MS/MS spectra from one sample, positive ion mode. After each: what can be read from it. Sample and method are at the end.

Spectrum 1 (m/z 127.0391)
71.013/1
71.049/15 = C4H7O+ loss of C2O2
81.034/25 = C5H5O+ loss of CH2O2
82.065/1
83.013/2 = C4H3O2+ loss of C2H4O
83.049/1 = C5H7O+ loss of CO2
84.992/2 = C3HO3+ loss of C3H6
85.029/4 = C4H5O2+ loss of C2H2O
97.029/3 = C5H5O2+ loss of CH2O
99.044/35 = C5H7O2+ loss of CO
109.029/31 = C6H5O2+ loss of H2O
110.024/1
127.039/100 = C6H7O3+ precursor
Annotation?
The ion is C6H7O3+. (p = 1.00). Eluted at 2.8 min.

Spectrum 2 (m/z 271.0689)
72.045/5 = C3H6NO+
82.065/6 = C5H8N+
84.045/8 = C4H6NO+
110.060/33 = C6H8NO+
112.076/5 = C6H10NO+
127.087/91 = C6H11N2O+
128.071/8 = C6H10NO2+
130.050/2
138.055/4 = C7H8NO2+
142.027/46 = C2H9NO4P+
155.081/4
156.066/31
173.092/100 = C7H13N2O3+ loss of H3PO4
208.037/11 = C6H11NO5P+ loss of CH5NO2
254.042/9 = C7H13NO7P+ loss of NH3
271.069/30 = C7H16N2O7P+ precursor
Identity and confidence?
The ion is C7H16N2O7P+. Likely class: Carboxylic acids and derivatives. (p = 1.00). Eluted at 3.0 min.

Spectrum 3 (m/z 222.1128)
91.054/43 = C7H7+
107.049/7 = C7H7O+
118.041/13 = C8H6O+•
119.049/73 = C8H7O+
135.044/37 = C8H7O2+ loss of C4H9NO
159.063/2
163.039/17 = C9H7O3+ loss of C3H9N
177.075/2
178.123/55 = C11H16NO+ loss of CO2
205.069/3
222.113/100 = C12H16NO3+ precursor
Best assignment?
The ion is C12H16NO3+. (p = 1.00). Eluted at 2.9 min.

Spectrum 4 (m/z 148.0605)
84.045/100 = C4H6NO+ loss of CH2O2 + H2O
85.029/6 = C4H5O2+ loss of CH5NO2
102.055/22 = C4H8NO2+ loss of CH2O2
130.029/3
130.050/20 = C5H8NO3+ loss of H2O
148.061/7 = C5H10NO4+ precursor
Identity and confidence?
[M+H]+, C5H9NO4, OC(=O)CCC(N)C(=O)O, glutamic acid [level 2]. Class: Carboxylic acids and derivatives. Eluted at 2.8 min.

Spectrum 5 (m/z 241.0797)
70.066/3 = C4H8N+
84.045/5 = C4H6NO+
84.081/2
85.065/5 = C5H9O+
110.022/4 = C3H5NNaO2+
110.071/2
128.032/60 = C3H7NNaO3+
130.087/3 = C6H12NO2+
154.048/19 = C5H9NNaO3+ loss of C3H5NO2
161.069/2
223.069/13 = C8H12N2NaO4+ loss of H2O
241.080/100 = C8H14N2NaO5+ precursor
Best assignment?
C8H14N2NaO5+; most likely C8H14N2O5 as [M+Na]+. No structure assigned. (p = 0.95). Eluted at 2.8 min.

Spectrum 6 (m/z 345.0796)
70.066/1
139.000/7 = C4H4NaO4+
153.016/2 = C5H6NaO4+
153.052/2 = C6H10NaO3+
165.066/2
169.048/1
187.058/1
211.058/9 = C8H12NaO5+
229.069/27 = C8H14NaO6+
309.058/1
327.069/31 = C12H16NaO9+ loss of H2O
345.080/100 = C12H18NaO10+ precursor
Annotation?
C12H18NaO10+; most likely C12H18O10 as [M+Na]+. No structure assigned. (p = 0.98). Eluted at 2.8 min.
Chance of each structure for C12H18O10 [M+Na]+: Lepidimoic acid, CC1OC(O)C(OC2OC(C(=O)O)=CC(O)C2O)C(O)C1O, p=37%; CC(O)C(O)C(O)C(C=O)OC1OC(C(=O)O)=CC(O)C1O, p=14%; CC(O)C1OC(O)C(OC2OC(C(=O)O)=CC(O)C2O)C1O, p=4%; not listed, p=45%

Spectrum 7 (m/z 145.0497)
71.050/25 = C4H7O+ loss of C2H2O3
81.034/9 = C5H5O+ loss of CH2O2 + H2O
85.029/9 = C4H5O2+ loss of C2H4O2
99.044/100 = C5H7O2+ loss of CH2O2
101.023/2
127.039/21 = C6H7O3+ loss of H2O
145.050/13 = C6H9O4+ precursor
What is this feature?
The ion is C6H9O4+. (p = 1.00). Eluted at 2.8 min.

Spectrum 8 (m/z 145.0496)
71.049/25 = C4H7O+ loss of C2H2O3
81.034/9 = C5H5O+ loss of CH2O2 + H2O
85.029/8 = C4H5O2+ loss of C2H4O2
99.044/100 = C5H7O2+ loss of CH2O2
127.039/21 = C6H7O3+ loss of H2O
145.050/14 = C6H9O4+ precursor
What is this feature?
The ion is C6H9O4+. (p = 1.00). Eluted at 3.0 min.

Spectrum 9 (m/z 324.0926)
81.034/21
84.045/75 = C4H6NO+
97.029/100 = C5H5O2+
126.055/23 = C6H8NO2+
130.050/32 = C5H8NO3+
134.060/42
162.055/37
180.066/26 = C9H10NO3+
206.045/30 = C10H8NO4+
208.061/43 = C10H10NO4+
224.056/22 = C10H10NO5+
226.071/55 = C10H12NO5+ loss of CH6O5
260.077/29 = C10H14NO7+ loss of CH2O2 + H2O
270.061/31 = C11H12NO7+ loss of 3 H2O
278.087/18 = C10H16NO8+ loss of CH2O2
288.071/98 = C11H14NO8+ loss of 2 H2O
306.082/71 = C11H16NO9+ loss of H2O
324.093/38 = C11H18NO10+ precursor
Annotation?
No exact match. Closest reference: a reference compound, O=CC(NC(CCC(=O)O)C(=O)O)C(O)C(O)C(O)CO ([M+H]+ 310.1133), shifted by +13.9793 (+O -H2). (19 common, 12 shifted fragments) So [M+H]+ of C11H17NO10. Treat the relationship as a lead only. Eluted at 3.0 min.

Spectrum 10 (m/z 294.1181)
72.081/36 = C4H10N+
84.045/22 = C4H6NO+
86.097/18 = C5H12N+
114.091/18 = C6H12NO+
120.081/53 = C8H10N+
130.050/26 = C5H8NO3+
147.077/24
150.092/100 = C9H12NO+
196.097/45 = C10H14NO3+ loss of CH6O5
210.113/17
230.103/74 = C10H16NO5+ loss of CH2O2 + H2O
230.138/24
248.113/49 = C10H18NO6+ loss of CH2O2
258.097/99 = C11H16NO6+ loss of 2 H2O
258.134/24
276.108/42 = C11H18NO7+ loss of H2O
276.144/40
294.118/41 = C11H20NO8+ precursor
What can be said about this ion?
C11H20NO8+; most likely C11H19NO8 as [M+H]+. No structure assigned. Likely class: Carboxylic acids and derivatives. (p = 0.93). Eluted at 2.8 min.
Chance of each structure for C11H19NO8 [M+H]+: CC(C)C(NC(=O)C1OC(O)C(O)C(O)C1O)C(=O)O (in silico), p=17%; CC(C)C(NC(=O)C(O)C(O)C(O)C(O)C=O)C(=O)O (in silico), p=3%; not listed, p=80%

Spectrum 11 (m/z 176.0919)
70.065/100 = C4H8N+
71.049/87 = C4H7O+
84.045/18 = C4H6NO+ loss of C3H8O3
86.006/9
86.990/4
88.076/56 = C4H10NO+ loss of C3H4O3
95.013/2
99.044/4
105.001/4
112.022/8
112.076/2
116.071/5 = C5H10NO2+ loss of C2H4O2
117.055/10 = C5H9O3+ loss of C2H5NO
130.032/17
130.086/87 = C6H12NO2+ loss of CH2O2
134.081/35 = C5H12NO3+ loss of C2H2O
148.043/4
176.092/6 = C7H14NO4+ precursor
What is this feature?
C7H14NO4+; most likely C7H13NO4 as [M+H]+. No structure assigned. (p = 0.97). Eluted at 3.0 min.
Chance of each structure for C7H13NO4 [M+H]+: 5-acetamido-2-hydroxypentanoic acid, CC(=O)NCCCC(O)C(=O)O, p=11%; 2-acetamido-5-hydroxypentanoic acid, CC(=O)NC(CCCO)C(=O)O (in silico), p=7%; not listed, p=82%

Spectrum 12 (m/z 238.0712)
81.034/4 = C5H5O+
84.045/3
95.049/7 = C6H7O+
97.029/3
109.029/15 = C6H5O2+
120.044/2
121.028/3
126.055/2
146.060/3
154.050/9 = C7H8NO3+ loss of C4H4O2
162.055/3
164.034/3
164.071/10 = C9H10NO2+ loss of C2H2O3
166.050/100 = C8H8NO3+ loss of C3H4O2
174.055/8 = C10H8NO2+ loss of CH2O2 + H2O
192.066/29 = C10H10NO3+ loss of CH2O2
220.061/5 = C11H10NO4+ loss of H2O
238.071/19 = C11H12NO5+ precursor
Which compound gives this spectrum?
The ion is C11H12NO5+. (p = 0.99). Eluted at 3.0 min.

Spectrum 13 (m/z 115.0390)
73.029/2
85.029/3
87.008/13 = C3H3O3+ loss of C2H4
87.044/100 = C4H7O2+ loss of CO
97.029/5 = C5H5O2+ loss of H2O
115.039/67 = C5H7O3+ precursor
Best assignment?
The ion is C5H7O3+. (p = 1.00). Eluted at 2.8 min.

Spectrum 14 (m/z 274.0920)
81.034/5 = C5H5O+
84.045/38 = C4H6NO+
97.029/94 = C5H5O2+
109.029/17 = C6H5O2+
114.055/18 = C5H8NO2+
126.055/4
127.039/8 = C6H7O3+
130.050/100 = C5H8NO3+
142.050/20 = C6H8NO3+
154.050/11 = C7H8NO3+
164.071/12 = C9H10NO2+
180.065/3
192.066/20 = C10H10NO3+ loss of CH6O4
210.076/3
226.071/18 = C10H12NO5+ loss of CH4O2
238.071/52 = C11H12NO5+ loss of 2 H2O
256.082/20 = C11H14NO6+ loss of H2O
274.092/7 = C11H16NO7+ precursor
Identity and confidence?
The ion is C11H16NO7+. Likely class: Carboxylic acids and derivatives. (p = 0.99). Eluted at 2.9 min.
Chance of each structure for C11H17NO8 [M+H-H2O]+: N-Fructosyl pyroglutamate, O=C(O)C1CCC(=O)N1CC1(O)OC(CO)C(O)C1O, p=12%; O=C(O)C1CCC(=O)N1CC1(O)OCC(O)C(O)C1O, p=7%; O=C(CN1C(=O)CCC1C(=O)O)C(O)C(O)C(O)CO, p=4%; not listed, p=77%

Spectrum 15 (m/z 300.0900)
95.049/4 = C6H7O+
118.065/3
146.060/2
148.076/3
162.055/8 = C9H8NO2+
164.034/7 = C8H6NO3+
166.050/100 = C8H8NO3+
174.055/20 = C10H8NO2+
192.066/12 = C10H10NO3+
220.061/17 = C11H10NO4+ loss of C2H8OS
238.071/14 = C11H12NO5+ loss of C2H6S
What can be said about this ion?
C13H18NO5S+; most likely C13H18NO5S as [M]+. No structure assigned. (p = 0.87). Eluted at 2.9 min.
Chance of each structure for C13H18NO5S [M]+: C[S+](C)CCC(Nc1cc(C(=O)O)ccc1O)C(=O)O (in silico), p=21%; not listed, p=79%

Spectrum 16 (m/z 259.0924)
74.024/13 = C2H4NO2+
84.045/66 = C4H6NO+
84.081/3
100.022/6
130.050/100 = C5H8NO3+
130.086/13 = C6H12NO2+
146.027/9
196.097/6
213.070/3
Which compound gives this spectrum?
The ion is C10H15N2O6+. Likely class: Carboxylic acids and derivatives. (p = 1.00). Eluted at 2.9 min.

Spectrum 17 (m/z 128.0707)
80.050/7 = C5H6N+ loss of CH4O2
81.034/2
82.037/3
82.065/100 = C5H8N+ loss of CH2O2
83.049/4
84.045/2
86.060/3
100.047/3
100.076/16 = C5H10NO+ loss of CO
110.032/3
110.060/21 = C6H8NO+ loss of H2O
111.044/2
128.071/96 = C6H10NO2+ precursor
Annotation?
The ion is C6H10NO2+. (p = 1.00). Eluted at 2.9 min.

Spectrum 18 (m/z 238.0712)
81.034/9 = C5H5O+
84.045/5 = C4H6NO+
95.049/6 = C6H7O+
97.029/5 = C5H5O2+
108.044/3
109.029/27 = C6H5O2+
121.029/3
126.055/4
146.060/4 = C9H8NO+ loss of C2H4O4
147.044/3
154.050/16 = C7H8NO3+ loss of C4H4O2
164.035/3
164.071/16 = C9H10NO2+ loss of C2H2O3
166.050/100 = C8H8NO3+ loss of C3H4O2
174.055/8 = C10H8NO2+ loss of CH2O2 + H2O
192.066/39 = C10H10NO3+ loss of CH2O2
220.061/4 = C11H10NO4+ loss of H2O
238.071/26 = C11H12NO5+ precursor
What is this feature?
The ion is C11H12NO5+. (p = 0.99). Eluted at 2.8 min.

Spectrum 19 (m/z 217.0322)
155.032/14 = C5H8NaO4+ loss of CH2O3
199.021/100 = C6H8NaO6+ loss of H2O
217.032/13 = C6H10NaO7+ precursor
Annotation?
C6H10NaO7+; most likely C6H10O7 as [M+Na]+. No structure assigned. (p = 0.99). Eluted at 2.8 min.
Chance of each structure for C6H10O7 [M+Na]+: 2,3,4,5-tetrahydroxy-6-oxohexanoic acid, O=CC(O)C(O)C(O)C(O)C(=O)O, p=22%; Glucuronic acid, O=C(O)C1OC(O)C(O)C(O)C1O, p=6%; 2,3,4-trihydroxy-5-(hydroxymethyl)oxolane-2-carboxylic acid, O=C(O)C1(O)OC(CO)C(O)C1O, p=4%; not listed, p=68%

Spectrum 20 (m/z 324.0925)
81.034/33
84.045/100 = C4H6NO+
97.029/66 = C5H5O2+
126.055/24 = C6H8NO2+
130.050/29 = C5H8NO3+
134.060/56
162.055/55
180.066/39 = C9H10NO3+
206.045/21 = C10H8NO4+
208.061/69 = C10H10NO4+
224.056/31 = C10H10NO5+
226.071/94 = C10H12NO5+ loss of CH6O5
260.077/35 = C10H14NO7+ loss of CH2O2 + H2O
270.060/24 = C11H12NO7+ loss of 3 H2O
278.087/21 = C10H16NO8+ loss of CH2O2
288.071/86 = C11H14NO8+ loss of 2 H2O
306.082/58 = C11H16NO9+ loss of H2O
324.093/51 = C11H18NO10+ precursor
What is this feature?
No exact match. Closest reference: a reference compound, O=CC(NC(CCC(=O)O)C(=O)O)C(O)C(O)C(O)CO ([M+H]+ 310.1133), shifted by +13.9793 (+O -H2). 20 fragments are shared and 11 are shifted. That gives C11H17NO10 ([M+H]+). Treat the relationship as a lead only. Eluted at 2.8 min.

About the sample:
Sample origin: Solanum lycopersicum
Instrument: Q Exactive
Study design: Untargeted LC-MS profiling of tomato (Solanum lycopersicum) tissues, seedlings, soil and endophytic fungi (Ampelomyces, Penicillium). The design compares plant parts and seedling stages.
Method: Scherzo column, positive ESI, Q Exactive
Material: Seed
Extract: methanol-water (1:1)
Study: Tomato Endophyte Positive Mode
